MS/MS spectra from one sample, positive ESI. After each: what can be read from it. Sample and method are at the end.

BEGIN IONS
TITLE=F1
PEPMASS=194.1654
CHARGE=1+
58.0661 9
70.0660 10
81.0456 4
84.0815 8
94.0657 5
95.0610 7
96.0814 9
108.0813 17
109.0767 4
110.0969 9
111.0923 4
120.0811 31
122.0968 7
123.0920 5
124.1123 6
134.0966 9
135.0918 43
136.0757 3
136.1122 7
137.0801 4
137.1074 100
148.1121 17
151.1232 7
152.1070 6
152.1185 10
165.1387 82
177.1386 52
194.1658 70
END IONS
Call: Ion formula C11H20N3+; adduct and structure open. Estimated probability 0.99. Retention time: 119 s. Collision energy 40.
Peak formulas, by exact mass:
  m/z 194.1658 C11H20N3+ (precursor)
  m/z 177.1386 C11H17N2+ (loss of NH3)
  m/z 165.1387 C10H17N2+ (loss of CH3N)
  m/z 152.1185 C8H14N3+ (loss of C3H6)
  m/z 151.1232 C9H15N2+ (loss of C2H5N)
  m/z 148.1121 C10H14N+ (loss of CH6N2)
  m/z 137.1074 C8H13N2+ (loss of C3H7N)
  m/z 136.1122 C9H14N+ (loss of C2H6N2)
  m/z 124.1123 C8H14N+ (loss of C3H6N2)
  m/z 123.0920 C7H11N2+ (loss of C4H9N)
  m/z 120.0811 C8H10N+ (loss of C3H10N2)
  m/z 110.0969 C7H12N+ (loss of C4H8N2)
  m/z 109.0767 C6H9N2+ (loss of C5H11N)
  m/z 108.0813 C7H10N+ (loss of C4H10N2)
  m/z 96.0814 C6H10N+ (loss of C5H10N2)
  m/z 95.0610 C5H7N2+ (loss of C6H13N)
  m/z 94.0657 C6H8N+ (loss of C5H12N2)
  m/z 84.0815 C5H10N+ (loss of C6H10N2)
  m/z 81.0456 C4H5N2+ (loss of C7H15N)
  m/z 70.0660 C4H8N+ (loss of C7H12N2)
  m/z 58.0661 C3H8N+ (loss of C8H12N2)

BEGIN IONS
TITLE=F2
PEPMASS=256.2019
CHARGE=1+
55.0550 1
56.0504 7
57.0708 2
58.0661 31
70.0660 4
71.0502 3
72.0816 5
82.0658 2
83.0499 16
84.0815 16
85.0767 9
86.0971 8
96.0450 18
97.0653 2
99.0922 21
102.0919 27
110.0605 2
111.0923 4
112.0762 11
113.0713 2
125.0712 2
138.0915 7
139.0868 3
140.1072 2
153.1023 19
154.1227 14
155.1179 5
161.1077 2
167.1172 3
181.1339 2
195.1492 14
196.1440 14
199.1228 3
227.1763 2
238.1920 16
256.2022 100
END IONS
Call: C13H26N3O2+ fits the precursor and fragments; [M+H]+ of C13H25N3O2. Structure not assigned. Retention time: 119 s. Collision energy 40.
Peak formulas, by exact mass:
  m/z 256.2022 C13H26N3O2+ (precursor)
  m/z 238.1920 C13H24N3O+ (loss of H2O)
  m/z 227.1763 C12H23N2O2+ (loss of CH3N)
  m/z 195.1492 C11H19N2O+ (loss of C2H7NO)
  m/z 181.1339 C10H17N2O+ (loss of C3H9NO)
  m/z 161.1077 C10H13N2+ (loss of C3H13NO2)
  m/z 155.1179 C8H15N2O+ (loss of C5H11NO)
  m/z 154.1227 C9H16NO+ (loss of C4H10N2O)
  m/z 153.1023 C8H13N2O+ (loss of C5H13NO)
  m/z 140.1072 C8H14NO+ (loss of C5H12N2O)
  m/z 139.0868 C7H11N2O+ (loss of C6H15NO)
  m/z 138.0915 C8H12NO+ (loss of C5H14N2O)
  m/z 125.0712 C6H9N2O+ (loss of C7H17NO)
  m/z 113.0713 C5H9N2O+ (loss of C8H17NO)
  m/z 112.0762 C6H10NO+ (loss of C7H16N2O)
  m/z 111.0923 C6H11N2+ (loss of C7H15NO2)
  m/z 110.0605 C6H8NO+ (loss of C7H18N2O)
  m/z 102.0919 C5H12NO+ (loss of C8H14N2O)
  m/z 99.0922 C5H11N2+ (loss of C8H15NO2)
  m/z 97.0653 C6H9O+ (loss of C7H17N3O)
  m/z 96.0450 C5H6NO+ (loss of C8H20N2O)
  m/z 86.0971 C5H12N+ (loss of C8H14N2O2)
  m/z 85.0767 C4H9N2+ (loss of C9H17NO2)
  m/z 84.0815 C5H10N+ (loss of C8H16N2O2)
  m/z 83.0499 C5H7O+ (loss of C8H19N3O)
  m/z 82.0658 C5H8N+ (loss of C8H18N2O2)
  m/z 72.0816 C4H10N+ (loss of C9H16N2O2)
  m/z 71.0502 C4H7O+ (loss of C9H19N3O)
  m/z 70.0660 C4H8N+ (loss of C9H18N2O2)
  m/z 58.0661 C3H8N+ (loss of C10H18N2O2)
  m/z 57.0708 C4H9+ (loss of C9H17N3O2)
  m/z 56.0504 C3H6N+
  m/z 55.0550 C4H7+

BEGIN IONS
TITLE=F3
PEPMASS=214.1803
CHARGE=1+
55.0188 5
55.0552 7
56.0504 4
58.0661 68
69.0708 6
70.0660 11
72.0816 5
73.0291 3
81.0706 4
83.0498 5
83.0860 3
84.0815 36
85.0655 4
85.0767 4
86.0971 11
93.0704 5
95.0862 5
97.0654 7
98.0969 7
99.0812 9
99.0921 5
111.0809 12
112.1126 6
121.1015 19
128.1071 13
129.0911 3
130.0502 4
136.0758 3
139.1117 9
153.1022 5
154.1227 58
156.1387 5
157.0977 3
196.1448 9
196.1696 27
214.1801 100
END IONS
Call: Ion formula C12H24NO2+; adduct and structure open. Estimated probability 0.99. Retention time: 119 s. Collision energy 40.
Peak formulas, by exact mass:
  m/z 214.1801 C12H24NO2+ (precursor)
  m/z 196.1696 C12H22NO+ (loss of H2O)
  m/z 156.1387 C9H18NO+ (loss of C3H6O)
  m/z 154.1227 C9H16NO+ (loss of C3H8O)
  m/z 139.1117 C9H15O+ (loss of C3H9NO)
  m/z 129.0911 C7H13O2+ (loss of C5H11N)
  m/z 128.1071 C7H14NO+ (loss of C5H10O)
  m/z 121.1015 C9H13+ (loss of C3H11NO2)
  m/z 112.1126 C7H14N+ (loss of C5H10O2)
  m/z 111.0809 C7H11O+ (loss of C5H13NO)
  m/z 99.0812 C6H11O+ (loss of C6H13NO)
  m/z 98.0969 C6H12N+ (loss of C6H12O2)
  m/z 97.0654 C6H9O+ (loss of C6H15NO)
  m/z 95.0862 C7H11+ (loss of C5H13NO2)
  m/z 93.0704 C7H9+ (loss of C5H15NO2)
  m/z 86.0971 C5H12N+ (loss of C7H12O2)
  m/z 85.0655 C5H9O+ (loss of C7H15NO)
  m/z 84.0815 C5H10N+ (loss of C7H14O2)
  m/z 83.0860 C6H11+ (loss of C6H13NO2)
  m/z 83.0498 C5H7O+ (loss of C7H17NO)
  m/z 81.0706 C6H9+ (loss of C6H15NO2)
  m/z 73.0291 C3H5O2+ (loss of C9H19N)
  m/z 72.0816 C4H10N+ (loss of C8H14O2)
  m/z 70.0660 C4H8N+ (loss of C8H16O2)
  m/z 69.0708 C5H9+ (loss of C7H15NO2)
  m/z 58.0661 C3H8N+ (loss of C9H16O2)
  m/z 56.0504 C3H6N+ (loss of C9H18O2)
  m/z 55.0552 C4H7+ (loss of C8H17NO2)
  m/z 55.0188 C3H3O+ (loss of C9H21NO)

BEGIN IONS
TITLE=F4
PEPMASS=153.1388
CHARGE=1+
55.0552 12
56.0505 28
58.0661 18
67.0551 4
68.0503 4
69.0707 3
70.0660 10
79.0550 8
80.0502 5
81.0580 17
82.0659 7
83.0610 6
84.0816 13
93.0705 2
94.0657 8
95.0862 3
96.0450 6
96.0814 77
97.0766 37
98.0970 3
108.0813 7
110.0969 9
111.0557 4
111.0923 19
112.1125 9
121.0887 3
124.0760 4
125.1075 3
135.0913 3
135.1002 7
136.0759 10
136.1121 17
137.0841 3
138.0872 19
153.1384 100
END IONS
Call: Ion formula C9H17N2+; adduct and structure open. Estimated probability 1.00. Retention time: 120 s. Collision energy 40.
Peak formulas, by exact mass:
  m/z 153.1384 C9H17N2+ (precursor)
  m/z 136.1121 C9H14N+ (loss of NH3)
  m/z 125.1075 C7H13N2+ (loss of C2H4)
  m/z 112.1125 C7H14N+ (loss of C2H3N)
  m/z 111.0923 C6H11N2+ (loss of C3H6)
  m/z 110.0969 C7H12N+ (loss of C2H5N)
  m/z 108.0813 C7H10N+ (loss of C2H7N)
  m/z 97.0766 C5H9N2+ (loss of C4H8)
  m/z 96.0814 C6H10N+ (loss of C3H7N)
  m/z 95.0862 C7H11+ (loss of C2H6N2)
  m/z 94.0657 C6H8N+ (loss of C3H9N)
  m/z 84.0816 C5H10N+ (loss of C4H7N)
  m/z 83.0610 C4H7N2+ (loss of C5H10)
  m/z 82.0659 C5H8N+ (loss of C4H9N)
  m/z 80.0502 C5H6N+ (loss of C4H11N)
  m/z 79.0550 C6H7+ (loss of C3H10N2)
  m/z 70.0660 C4H8N+ (loss of C5H9N)
  m/z 68.0503 C4H6N+ (loss of C5H11N)
  m/z 67.0551 C5H7+ (loss of C4H10N2)
  m/z 58.0661 C3H8N+ (loss of C6H9N)
  m/z 56.0505 C3H6N+ (loss of C6H11N)
  m/z 55.0552 C4H7+ (loss of C5H10N2)

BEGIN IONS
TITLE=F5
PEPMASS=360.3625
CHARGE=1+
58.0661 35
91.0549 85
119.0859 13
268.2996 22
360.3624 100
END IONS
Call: Ion C25H46N+, likely [M]+ of C25H46N; structure open. Class: Benzene and substituted derivatives. Estimated probability 0.96. Retention time: 121 s. Collision energy 40.
Peak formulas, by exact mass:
  m/z 360.3624 C25H46N+ (precursor)
  m/z 119.0859 C9H11+
  m/z 91.0549 C7H7+
  m/z 58.0661 C3H8N+
Candidates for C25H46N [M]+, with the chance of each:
  0.49 (4-ethylphenyl)methyl-dimethyl-tetradecylazanium, CCCCCCCCCCCCCC[N+](C)(C)Cc1ccc(CC)cc1
  0.13 Cetalkonium, CCCCCCCCCCCCCCCC[N+](C)(C)Cc1ccccc1
  0.38 something else

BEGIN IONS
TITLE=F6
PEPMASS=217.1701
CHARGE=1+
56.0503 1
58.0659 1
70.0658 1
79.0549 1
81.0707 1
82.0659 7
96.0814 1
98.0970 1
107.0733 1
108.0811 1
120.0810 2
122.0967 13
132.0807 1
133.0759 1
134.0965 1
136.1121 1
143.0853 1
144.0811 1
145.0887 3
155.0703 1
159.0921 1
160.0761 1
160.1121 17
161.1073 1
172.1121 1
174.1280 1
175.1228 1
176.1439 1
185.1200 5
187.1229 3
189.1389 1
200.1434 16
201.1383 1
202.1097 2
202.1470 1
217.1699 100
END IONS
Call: Ion C14H21N2+, likely [M+H]+ of C14H20N2; structure open. Estimated probability 0.86. Retention time: 121 s. Collision energy 40.
Peak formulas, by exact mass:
  m/z 217.1699 C14H21N2+ (precursor)
  m/z 200.1434 C14H18N+ (loss of NH3)
  m/z 189.1389 C12H17N2+ (loss of C2H4)
  m/z 185.1200 C13H15N+•
  m/z 172.1121 C12H14N+ (loss of C2H7N)
  m/z 160.1121 C11H14N+ (loss of C3H7N)
  m/z 145.0887 C10H11N+•
  m/z 144.0811 C10H10N+ (loss of C4H11N)
  m/z 143.0853 C11H11+ (loss of C3H10N2)
  m/z 136.1121 C9H14N+ (loss of C5H7N)
  m/z 120.0810 C8H10N+ (loss of C6H11N)
  m/z 108.0811 C7H10N+ (loss of C7H11N)
  m/z 82.0659 C5H8N+ (loss of C9H13N)
  m/z 81.0707 C6H9+ (loss of C8H12N2)
  m/z 79.0549 C6H7+ (loss of C8H14N2)
  m/z 70.0658 C4H8N+ (loss of C10H13N)

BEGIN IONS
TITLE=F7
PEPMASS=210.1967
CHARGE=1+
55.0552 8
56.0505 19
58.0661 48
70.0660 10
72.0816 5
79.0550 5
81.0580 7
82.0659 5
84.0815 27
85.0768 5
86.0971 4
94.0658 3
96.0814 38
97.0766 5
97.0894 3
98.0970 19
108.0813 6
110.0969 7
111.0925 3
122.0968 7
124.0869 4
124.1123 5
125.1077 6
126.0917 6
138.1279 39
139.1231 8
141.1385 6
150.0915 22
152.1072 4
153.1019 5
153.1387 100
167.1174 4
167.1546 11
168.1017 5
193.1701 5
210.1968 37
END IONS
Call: Ion formula C12H24N3+; adduct and structure open. Estimated probability 0.91. Retention time: 121 s. Collision energy 40.
Peak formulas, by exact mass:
  m/z 210.1968 C12H24N3+ (precursor)
  m/z 193.1701 C12H21N2+ (loss of NH3)
  m/z 167.1546 C10H19N2+ (loss of C2H5N)
  m/z 153.1387 C9H17N2+ (loss of C3H7N)
  m/z 141.1385 C8H17N2+ (loss of C4H7N)
  m/z 139.1231 C8H15N2+ (loss of C4H9N)
  m/z 138.1279 C9H16N+ (loss of C3H8N2)
  m/z 125.1077 C7H13N2+ (loss of C5H11N)
  m/z 124.1123 C8H14N+ (loss of C4H10N2)
  m/z 110.0969 C7H12N+ (loss of C5H12N2)
  m/z 108.0813 C7H10N+ (loss of C5H14N2)
  m/z 98.0970 C6H12N+ (loss of C6H12N2)
  m/z 97.0766 C5H9N2+ (loss of C7H15N)
  m/z 96.0814 C6H10N+ (loss of C6H14N2)
  m/z 85.0768 C4H9N2+ (loss of C8H15N)
  m/z 84.0815 C5H10N+ (loss of C7H14N2)
  m/z 82.0659 C5H8N+ (loss of C7H16N2)
  m/z 79.0550 C6H7+ (loss of C6H17N3)
  m/z 72.0816 C4H10N+ (loss of C8H14N2)
  m/z 70.0660 C4H8N+ (loss of C8H16N2)
  m/z 58.0661 C3H8N+ (loss of C9H16N2)
  m/z 56.0505 C3H6N+ (loss of C9H18N2)
  m/z 55.0552 C4H7+ (loss of C8H17N3)

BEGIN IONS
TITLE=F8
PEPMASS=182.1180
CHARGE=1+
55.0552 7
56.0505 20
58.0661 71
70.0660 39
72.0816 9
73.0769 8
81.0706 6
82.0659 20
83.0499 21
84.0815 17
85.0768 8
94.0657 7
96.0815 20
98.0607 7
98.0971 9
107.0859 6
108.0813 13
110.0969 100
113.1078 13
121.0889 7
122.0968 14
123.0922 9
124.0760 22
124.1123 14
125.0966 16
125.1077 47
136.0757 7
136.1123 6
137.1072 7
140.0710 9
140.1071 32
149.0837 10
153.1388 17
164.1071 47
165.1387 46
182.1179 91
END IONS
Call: Ion formula C10H16NO2+; adduct and structure open. Estimated probability 0.99. Retention time: 121 s. Collision energy 40.
Peak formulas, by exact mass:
  m/z 182.1179 C10H16NO2+ (precursor)
  m/z 164.1071 C10H14NO+ (loss of H2O)
  m/z 140.1071 C8H14NO+ (loss of C2H2O)
  m/z 140.0710 C7H10NO2+ (loss of C3H6)
  m/z 136.1123 C9H14N+ (loss of CH2O2)
  m/z 136.0757 C8H10NO+ (loss of C2H6O)
  m/z 125.0966 C8H13O+ (loss of C2H3NO)
  m/z 124.1123 C8H14N+ (loss of C2H2O2)
  m/z 124.0760 C7H10NO+ (loss of C3H6O)
  m/z 110.0969 C7H12N+ (loss of C3H4O2)
  m/z 108.0813 C7H10N+ (loss of C3H6O2)
  m/z 107.0859 C8H11+ (loss of C2H5NO2)
  m/z 98.0971 C6H12N+ (loss of C4H4O2)
  m/z 98.0607 C5H8NO+ (loss of C5H8O)
  m/z 96.0815 C6H10N+ (loss of C4H6O2)
  m/z 94.0657 C6H8N+ (loss of C4H8O2)
  m/z 84.0815 C5H10N+ (loss of C5H6O2)
  m/z 83.0499 C5H7O+ (loss of C5H9NO)
  m/z 82.0659 C5H8N+ (loss of C5H8O2)
  m/z 81.0706 C6H9+ (loss of C4H7NO2)
  m/z 72.0816 C4H10N+ (loss of C6H6O2)
  m/z 70.0660 C4H8N+ (loss of C6H8O2)
  m/z 58.0661 C3H8N+ (loss of C7H8O2)
  m/z 56.0505 C3H6N+ (loss of C7H10O2)
  m/z 55.0552 C4H7+ (loss of C6H9NO2)

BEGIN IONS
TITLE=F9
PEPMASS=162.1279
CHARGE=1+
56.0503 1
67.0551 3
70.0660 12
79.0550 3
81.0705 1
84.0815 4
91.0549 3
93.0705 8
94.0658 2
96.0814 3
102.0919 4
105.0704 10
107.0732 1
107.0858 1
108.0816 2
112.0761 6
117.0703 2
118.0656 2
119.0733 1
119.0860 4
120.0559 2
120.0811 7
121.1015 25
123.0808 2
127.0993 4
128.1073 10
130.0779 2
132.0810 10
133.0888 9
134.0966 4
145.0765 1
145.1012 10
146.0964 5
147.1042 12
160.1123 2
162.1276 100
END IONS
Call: Ion formula C11H16N+; adduct and structure open. Estimated probability 0.92. Retention time: 121 s. Collision energy 40.
Peak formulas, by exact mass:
  m/z 162.1276 C11H16N+ (precursor)
  m/z 147.1042 C10H13N+•
  m/z 146.0964 C10H12N+ (loss of CH4)
  m/z 145.1012 C11H13+ (loss of NH3)
  m/z 132.0810 C9H10N+ (loss of C2H6)
  m/z 121.1015 C9H13+ (loss of C2H3N)
  m/z 120.0811 C8H10N+ (loss of C3H6)
  m/z 119.0860 C9H11+ (loss of C2H5N)
  m/z 118.0656 C8H8N+ (loss of C3H8)
  m/z 117.0703 C9H9+ (loss of C2H7N)
  m/z 108.0816 C7H10N+ (loss of C4H6)
  m/z 107.0858 C8H11+ (loss of C3H5N)
  m/z 105.0704 C8H9+ (loss of C3H7N)
  m/z 96.0814 C6H10N+ (loss of C5H6)
  m/z 94.0658 C6H8N+ (loss of C5H8)
  m/z 93.0705 C7H9+ (loss of C4H7N)
  m/z 91.0549 C7H7+ (loss of C4H9N)
  m/z 84.0815 C5H10N+ (loss of C6H6)
  m/z 81.0705 C6H9+ (loss of C5H7N)
  m/z 79.0550 C6H7+ (loss of C5H9N)
  m/z 70.0660 C4H8N+ (loss of C7H8)
  m/z 67.0551 C5H7+ (loss of C6H9N)
  m/z 56.0503 C3H6N+ (loss of C8H10)

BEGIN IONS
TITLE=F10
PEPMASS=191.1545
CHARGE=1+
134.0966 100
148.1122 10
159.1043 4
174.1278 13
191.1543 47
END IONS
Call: Ion formula C12H19N2+; adduct and structure open. Estimated probability 0.99. Retention time: 123 s. Collision energy 40.
Peak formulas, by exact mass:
  m/z 191.1543 C12H19N2+ (precursor)
  m/z 174.1278 C12H16N+ (loss of NH3)
  m/z 148.1122 C10H14N+ (loss of C2H5N)

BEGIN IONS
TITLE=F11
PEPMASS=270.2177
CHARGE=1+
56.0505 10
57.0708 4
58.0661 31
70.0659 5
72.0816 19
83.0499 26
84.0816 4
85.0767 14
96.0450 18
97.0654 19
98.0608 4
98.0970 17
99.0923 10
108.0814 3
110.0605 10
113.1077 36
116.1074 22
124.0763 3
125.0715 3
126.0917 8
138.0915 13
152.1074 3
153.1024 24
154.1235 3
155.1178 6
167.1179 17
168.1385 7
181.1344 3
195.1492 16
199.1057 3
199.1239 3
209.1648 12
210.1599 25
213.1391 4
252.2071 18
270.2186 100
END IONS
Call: Formula C14H27N3O2 ([M+H]+), rings plus double bonds: 3. No structure assigned. Retention time: 123 s. Collision energy 40.
Peak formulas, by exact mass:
  m/z 270.2186 C14H28N3O2+ (precursor)
  m/z 252.2071 C14H26N3O+ (loss of H2O)
  m/z 209.1648 C12H21N2O+ (loss of C2H7NO)
  m/z 195.1492 C11H19N2O+ (loss of C3H9NO)
  m/z 181.1344 C10H17N2O+ (loss of C4H11NO)
  m/z 168.1385 C10H18NO+ (loss of C4H10N2O)
  m/z 167.1179 C9H15N2O+ (loss of C5H13NO)
  m/z 155.1178 C8H15N2O+ (loss of C6H13NO)
  m/z 154.1235 C9H16NO+ (loss of C5H12N2O)
  m/z 153.1024 C8H13N2O+ (loss of C6H15NO)
  m/z 152.1074 C9H14NO+ (loss of C5H14N2O)
  m/z 138.0915 C8H12NO+ (loss of C6H16N2O)
  m/z 126.0917 C7H12NO+ (loss of C7H16N2O)
  m/z 125.0715 C6H9N2O+ (loss of C8H19NO)
  m/z 124.0763 C7H10NO+ (loss of C7H18N2O)
  m/z 116.1074 C6H14NO+ (loss of C8H14N2O)
  m/z 113.1077 C6H13N2+ (loss of C8H15NO2)
  m/z 110.0605 C6H8NO+ (loss of C8H20N2O)
  m/z 108.0814 C7H10N+ (loss of C7H18N2O2)
  m/z 99.0923 C5H11N2+ (loss of C9H17NO2)
  m/z 98.0970 C6H12N+ (loss of C8H16N2O2)
  m/z 98.0608 C5H8NO+ (loss of C9H20N2O)
  m/z 97.0654 C6H9O+ (loss of C8H19N3O)
  m/z 96.0450 C5H6NO+ (loss of C9H22N2O)
  m/z 85.0767 C4H9N2+ (loss of C10H19NO2)
  m/z 84.0816 C5H10N+ (loss of C9H18N2O2)
  m/z 83.0499 C5H7O+ (loss of C9H21N3O)
  m/z 72.0816 C4H10N+ (loss of C10H18N2O2)
  m/z 70.0659 C4H8N+
  m/z 58.0661 C3H8N+
  m/z 57.0708 C4H9+
  m/z 56.0505 C3H6N+

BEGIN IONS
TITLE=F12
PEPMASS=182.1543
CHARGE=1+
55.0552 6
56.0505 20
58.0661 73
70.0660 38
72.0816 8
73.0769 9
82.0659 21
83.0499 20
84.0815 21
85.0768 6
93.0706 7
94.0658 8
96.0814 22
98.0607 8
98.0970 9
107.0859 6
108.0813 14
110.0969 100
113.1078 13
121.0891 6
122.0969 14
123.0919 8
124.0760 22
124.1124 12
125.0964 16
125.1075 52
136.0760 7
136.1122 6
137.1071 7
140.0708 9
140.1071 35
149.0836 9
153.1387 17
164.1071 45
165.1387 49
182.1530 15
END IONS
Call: Ion formula C11H20NO+; adduct and structure open. Estimated probability 0.91. Retention time: 123 s. Collision energy 40.
Peak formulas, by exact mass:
  m/z 182.1530 C11H20NO+ (precursor)
  m/z 140.1071 C8H14NO+ (loss of C3H6)
  m/z 136.1122 C9H14N+ (loss of C2H6O)
  m/z 125.0964 C8H13O+ (loss of C3H7N)
  m/z 124.1124 C8H14N+ (loss of C3H6O)
  m/z 124.0760 C7H10NO+ (loss of C4H10)
  m/z 110.0969 C7H12N+ (loss of C4H8O)
  m/z 108.0813 C7H10N+ (loss of C4H10O)
  m/z 107.0859 C8H11+ (loss of C3H9NO)
  m/z 98.0970 C6H12N+ (loss of C5H8O)
  m/z 98.0607 C5H8NO+ (loss of C6H12)
  m/z 96.0814 C6H10N+ (loss of C5H10O)
  m/z 94.0658 C6H8N+ (loss of C5H12O)
  m/z 93.0706 C7H9+ (loss of C4H11NO)
  m/z 84.0815 C5H10N+ (loss of C6H10O)
  m/z 83.0499 C5H7O+ (loss of C6H13N)
  m/z 82.0659 C5H8N+ (loss of C6H12O)
  m/z 72.0816 C4H10N+ (loss of C7H10O)
  m/z 70.0660 C4H8N+ (loss of C7H12O)
  m/z 58.0661 C3H8N+ (loss of C8H12O)
  m/z 56.0505 C3H6N+ (loss of C8H14O)
  m/z 55.0552 C4H7+ (loss of C7H13NO)

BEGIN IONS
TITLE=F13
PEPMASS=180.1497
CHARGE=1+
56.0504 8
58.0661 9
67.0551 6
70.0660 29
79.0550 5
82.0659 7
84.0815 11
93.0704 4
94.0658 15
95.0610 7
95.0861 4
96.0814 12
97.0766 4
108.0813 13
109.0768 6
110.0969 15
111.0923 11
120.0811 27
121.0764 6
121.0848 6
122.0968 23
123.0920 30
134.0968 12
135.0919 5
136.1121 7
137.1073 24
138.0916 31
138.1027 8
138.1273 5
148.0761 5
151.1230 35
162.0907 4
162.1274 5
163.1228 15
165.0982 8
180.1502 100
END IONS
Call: Ion formula C10H18N3+; adduct and structure open. Estimated probability 0.99. Retention time: 123 s. Collision energy 40.
Peak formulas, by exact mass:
  m/z 180.1502 C10H18N3+ (precursor)
  m/z 151.1230 C9H15N2+ (loss of CH3N)
  m/z 138.1027 C7H12N3+ (loss of C3H6)
  m/z 137.1073 C8H13N2+ (loss of C2H5N)
  m/z 136.1121 C9H14N+ (loss of CH4N2)
  m/z 123.0920 C7H11N2+ (loss of C3H7N)
  m/z 121.0764 C7H9N2+ (loss of C3H9N)
  m/z 120.0811 C8H10N+ (loss of C2H8N2)
  m/z 111.0923 C6H11N2+ (loss of C4H7N)
  m/z 110.0969 C7H12N+ (loss of C3H6N2)
  m/z 109.0768 C6H9N2+ (loss of C4H9N)
  m/z 108.0813 C7H10N+ (loss of C3H8N2)
  m/z 97.0766 C5H9N2+ (loss of C5H9N)
  m/z 96.0814 C6H10N+ (loss of C4H8N2)
  m/z 95.0861 C7H11+ (loss of C3H7N3)
  m/z 95.0610 C5H7N2+ (loss of C5H11N)
  m/z 94.0658 C6H8N+ (loss of C4H10N2)
  m/z 93.0704 C7H9+ (loss of C3H9N3)
  m/z 84.0815 C5H10N+ (loss of C5H8N2)
  m/z 82.0659 C5H8N+ (loss of C5H10N2)
  m/z 79.0550 C6H7+ (loss of C4H11N3)
  m/z 70.0660 C4H8N+ (loss of C6H10N2)
  m/z 67.0551 C5H7+ (loss of C5H11N3)
  m/z 58.0661 C3H8N+ (loss of C7H10N2)
  m/z 56.0504 C3H6N+ (loss of C7H12N2)

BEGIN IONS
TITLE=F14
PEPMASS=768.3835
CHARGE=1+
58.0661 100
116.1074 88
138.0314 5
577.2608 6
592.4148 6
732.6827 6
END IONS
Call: Not annotated. Retention time: 124 s. Collision energy 40.

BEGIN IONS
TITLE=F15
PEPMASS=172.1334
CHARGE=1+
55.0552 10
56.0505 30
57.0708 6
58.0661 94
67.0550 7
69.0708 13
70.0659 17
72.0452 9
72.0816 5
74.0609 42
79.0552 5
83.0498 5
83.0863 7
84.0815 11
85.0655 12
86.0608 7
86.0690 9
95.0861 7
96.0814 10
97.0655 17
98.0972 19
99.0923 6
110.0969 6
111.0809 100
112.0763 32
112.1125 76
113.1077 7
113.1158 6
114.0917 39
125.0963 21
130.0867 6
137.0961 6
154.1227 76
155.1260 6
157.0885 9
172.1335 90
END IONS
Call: Ion formula C9H18NO2+; adduct and structure open. Estimated probability 0.96. Retention time: 124 s. Collision energy 40.
Peak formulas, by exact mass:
  m/z 172.1335 C9H18NO2+ (precursor)
  m/z 154.1227 C9H16NO+ (loss of H2O)
  m/z 137.0961 C9H13O+ (loss of H2O + NH3)
  m/z 130.0867 C6H12NO2+ (loss of C3H6)
  m/z 125.0963 C8H13O+ (loss of CH5NO)
  m/z 114.0917 C6H12NO+ (loss of C3H6O)
  m/z 112.1125 C7H14N+ (loss of C2H4O2)
  m/z 112.0763 C6H10NO+ (loss of C3H8O)
  m/z 111.0809 C7H11O+ (loss of C2H7NO)
  m/z 110.0969 C7H12N+ (loss of C2H6O2)
  m/z 98.0972 C6H12N+ (loss of C3H6O2)
  m/z 97.0655 C6H9O+ (loss of C3H9NO)
  m/z 96.0814 C6H10N+ (loss of C3H8O2)
  m/z 95.0861 C7H11+ (loss of C2H7NO2)
  m/z 86.0608 C4H8NO+ (loss of C5H10O)
  m/z 85.0655 C5H9O+ (loss of C4H9NO)
  m/z 84.0815 C5H10N+ (loss of C4H8O2)
  m/z 83.0863 C6H11+ (loss of C3H7NO2)
  m/z 83.0498 C5H7O+ (loss of C4H11NO)
  m/z 79.0552 C6H7+ (loss of C3H11NO2)
  m/z 74.0609 C3H8NO+ (loss of C6H10O)
  m/z 72.0816 C4H10N+ (loss of C5H8O2)
  m/z 72.0452 C3H6NO+ (loss of C6H12O)
  m/z 70.0659 C4H8N+ (loss of C5H10O2)
  m/z 69.0708 C5H9+ (loss of C4H9NO2)
  m/z 67.0550 C5H7+ (loss of C4H11NO2)
  m/z 58.0661 C3H8N+ (loss of C6H10O2)
  m/z 57.0708 C4H9+ (loss of C5H9NO2)
  m/z 56.0505 C3H6N+ (loss of C6H12O2)
  m/z 55.0552 C4H7+ (loss of C5H11NO2)

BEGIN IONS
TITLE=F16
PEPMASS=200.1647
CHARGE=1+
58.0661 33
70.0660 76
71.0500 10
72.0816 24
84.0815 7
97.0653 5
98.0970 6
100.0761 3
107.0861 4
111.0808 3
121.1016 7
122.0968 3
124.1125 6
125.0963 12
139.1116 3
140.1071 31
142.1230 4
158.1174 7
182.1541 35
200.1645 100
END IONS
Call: Ion formula C11H22NO2+; adduct and structure open. Estimated probability 0.93. Retention time: 125 s. Collision energy 40.
Peak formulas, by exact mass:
  m/z 200.1645 C11H22NO2+ (precursor)
  m/z 182.1541 C11H20NO+ (loss of H2O)
  m/z 158.1174 C8H16NO2+ (loss of C3H6)
  m/z 142.1230 C8H16NO+ (loss of C3H6O)
  m/z 140.1071 C8H14NO+ (loss of C3H8O)
  m/z 125.0963 C8H13O+ (loss of C3H9NO)
  m/z 124.1125 C8H14N+ (loss of C3H8O2)
  m/z 121.1016 C9H13+ (loss of C2H9NO2)
  m/z 107.0861 C8H11+ (loss of C3H11NO2)
  m/z 100.0761 C5H10NO+ (loss of C6H12O)
  m/z 98.0970 C6H12N+ (loss of C5H10O2)
  m/z 97.0653 C6H9O+ (loss of C5H13NO)
  m/z 84.0815 C5H10N+ (loss of C6H12O2)
  m/z 72.0816 C4H10N+ (loss of C7H12O2)
  m/z 71.0500 C4H7O+ (loss of C7H15NO)
  m/z 70.0660 C4H8N+ (loss of C7H14O2)
  m/z 58.0661 C3H8N+ (loss of C8H14O2)

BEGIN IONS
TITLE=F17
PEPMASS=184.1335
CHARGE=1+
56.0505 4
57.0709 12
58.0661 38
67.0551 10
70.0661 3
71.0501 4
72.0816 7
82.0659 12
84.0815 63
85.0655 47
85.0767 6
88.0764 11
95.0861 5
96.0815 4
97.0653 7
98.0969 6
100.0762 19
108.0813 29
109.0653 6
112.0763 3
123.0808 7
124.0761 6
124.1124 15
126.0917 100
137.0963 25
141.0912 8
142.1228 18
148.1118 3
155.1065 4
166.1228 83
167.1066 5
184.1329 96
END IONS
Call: Ion formula C10H18NO2+; adduct and structure open. Estimated probability 0.99. Retention time: 125 s. Collision energy 40.
Peak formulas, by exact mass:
  m/z 184.1329 C10H18NO2+ (precursor)
  m/z 166.1228 C10H16NO+ (loss of H2O)
  m/z 155.1065 C9H15O2+ (loss of CH3N)
  m/z 142.1228 C8H16NO+ (loss of C2H2O)
  m/z 141.0912 C8H13O2+ (loss of C2H5N)
  m/z 137.0963 C9H13O+ (loss of CH5NO)
  m/z 126.0917 C7H12NO+ (loss of C3H6O)
  m/z 124.1124 C8H14N+ (loss of C2H4O2)
  m/z 124.0761 C7H10NO+ (loss of C3H8O)
  m/z 123.0808 C8H11O+ (loss of C2H7NO)
  m/z 109.0653 C7H9O+ (loss of C3H9NO)
  m/z 108.0813 C7H10N+ (loss of C3H8O2)
  m/z 100.0762 C5H10NO+ (loss of C5H8O)
  m/z 98.0969 C6H12N+ (loss of C4H6O2)
  m/z 97.0653 C6H9O+ (loss of C4H9NO)
  m/z 95.0861 C7H11+ (loss of C3H7NO2)
  m/z 88.0764 C4H10NO+ (loss of C6H8O)
  m/z 85.0655 C5H9O+ (loss of C5H9NO)
  m/z 84.0815 C5H10N+ (loss of C5H8O2)
  m/z 82.0659 C5H8N+ (loss of C5H10O2)
  m/z 72.0816 C4H10N+ (loss of C6H8O2)
  m/z 71.0501 C4H7O+ (loss of C6H11NO)
  m/z 67.0551 C5H7+ (loss of C5H11NO2)
  m/z 58.0661 C3H8N+ (loss of C7H10O2)
  m/z 57.0709 C4H9+ (loss of C6H9NO2)

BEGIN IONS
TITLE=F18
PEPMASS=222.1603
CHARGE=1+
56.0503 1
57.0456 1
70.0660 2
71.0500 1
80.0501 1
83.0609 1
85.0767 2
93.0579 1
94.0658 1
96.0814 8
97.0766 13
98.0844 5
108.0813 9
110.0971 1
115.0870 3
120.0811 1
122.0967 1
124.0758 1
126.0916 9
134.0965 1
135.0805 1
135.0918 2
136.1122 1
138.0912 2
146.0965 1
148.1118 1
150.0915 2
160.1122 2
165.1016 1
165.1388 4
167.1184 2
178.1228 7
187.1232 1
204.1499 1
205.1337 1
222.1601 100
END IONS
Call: Best ion formula, uncertain: C12H20N3O+. Estimated probability 0.52. Retention time: 125 s. Collision energy 40.
Peak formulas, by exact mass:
  m/z 222.1601 C12H20N3O+ (precursor)
  m/z 205.1337 C12H17N2O+ (loss of NH3)
  m/z 204.1499 C12H18N3+ (loss of H2O)
  m/z 187.1232 C12H15N2+ (loss of H2O + NH3)
  m/z 178.1228 C11H16NO+ (loss of CH4N2)
  m/z 167.1184 C9H15N2O+ (loss of C3H5N)
  m/z 165.1388 C10H17N2+ (loss of C2H3NO)
  m/z 160.1122 C11H14N+ (loss of CH6N2O)
  m/z 150.0915 C9H12NO+ (loss of C3H8N2)
  m/z 146.0965 C10H12N+ (loss of C2H8N2O)
  m/z 138.0912 C8H12NO+ (loss of C4H8N2)
  m/z 136.1122 C9H14N+ (loss of C3H6N2O)
  m/z 126.0916 C7H12NO+ (loss of C5H8N2)
  m/z 124.0758 C7H10NO+ (loss of C5H10N2)
  m/z 120.0811 C8H10N+ (loss of C4H10N2O)
  m/z 115.0870 C5H11N2O+ (loss of C7H9N)
  m/z 110.0971 C7H12N+ (loss of C5H8N2O)
  m/z 108.0813 C7H10N+ (loss of C5H10N2O)
  m/z 97.0766 C5H9N2+ (loss of C7H11NO)
  m/z 96.0814 C6H10N+ (loss of C6H10N2O)
  m/z 94.0658 C6H8N+ (loss of C6H12N2O)
  m/z 85.0767 C4H9N2+ (loss of C8H11NO)
  m/z 83.0609 C4H7N2+ (loss of C8H13NO)
  m/z 80.0501 C5H6N+ (loss of C7H14N2O)
  m/z 71.0500 C4H7O+ (loss of C8H13N3)
  m/z 70.0660 C4H8N+ (loss of C8H12N2O)
  m/z 57.0456 C2H5N2+ (loss of C10H15NO)
  m/z 56.0503 C3H6N+ (loss of C9H14N2O)

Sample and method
Source: Mus musculus
Acquired on: Thermo Q Exactive Plus Orbitrap
Method: positive ion mode, reversed phase C18
Time: 8 weeks post-surgery
Treatment: sham surgery (control)
Genotype: Fgf21 floxed control (wild type)
Material: heart
Run details: surgery: Sham
Data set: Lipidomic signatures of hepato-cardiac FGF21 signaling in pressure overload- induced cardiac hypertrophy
